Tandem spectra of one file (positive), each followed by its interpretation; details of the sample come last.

{"title": 1, "precursor": 253.1799, "chargeState": "1+", "x": [81.070, 93.070, 95.086, 107.086, 109.101, 119.086, 133.101, 135.117, 147.117, 149.133, 189.164, 221.118, 225.185, 253.180], "i": [24, 19, 34, 22, 17, 17, 24, 66, 16, 23, 32, 27, 82, 100], "ion": ["C6H9+", "C7H9+", "C7H11+", "C8H11+", "C8H13+", "C9H11+", "C10H13+", "C10H15+", "C11H15+", "C11H17+", "C14H21+", "", "C14H25O2+", "C15H25O3+ precursor"]}
ID: Composition C15H25O3+; not identified further. (p = 1.00). Retention 8.6 min.

{"title": 2, "precursor": 333.1695, "chargeState": "1+", "x": [107.086, 159.117, 213.128, 227.143, 255.138, 269.154, 269.189, 273.149, 287.164, 297.185, 301.143, 315.159, 315.196, 333.169], "i": [18, 19, 18, 19, 25, 23, 18, 25, 32, 20, 20, 50, 41, 100], "ion": ["C8H11+", "C12H15+", "C15H17O+", "C16H19O+", "C17H19O2+", "C18H21O2+", "", "C17H21O3+", "C18H23O3+", "", "C18H21O4+", "C19H23O4+", "", "C19H25O5+ precursor"]}
ID: Composition C19H25O5+; not identified further. (p = 1.00). Retention 8.6 min.

{"title": 3, "precursor": 335.1852, "chargeState": "1+", "x": [107.086, 119.086, 123.080, 159.117, 161.097, 165.091, 257.154, 271.169, 275.164, 289.180, 299.164, 303.159, 317.175, 335.184], "i": [23, 21, 20, 19, 19, 19, 27, 33, 22, 26, 30, 26, 51, 100], "ion": ["C8H11+", "C9H11+", "C8H11O+", "C12H15+", "C11H13O+", "C10H13O2+", "C17H21O2+", "C18H23O2+", "C17H23O3+", "C18H25O3+", "C19H23O3+", "C18H23O4+", "C19H25O4+", "C19H27O5+ precursor"]}
ID: Composition C19H27O5+; not identified further. (p = 0.99). Retention 8.5 min.

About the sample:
Source given for the study: environmental samples
Acquired on: Q-Exactive
Preparation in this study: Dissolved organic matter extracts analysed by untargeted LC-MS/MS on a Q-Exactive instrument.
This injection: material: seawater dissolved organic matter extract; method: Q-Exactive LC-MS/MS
Data set: DOM Scripps Pier - 02162016
MassIVE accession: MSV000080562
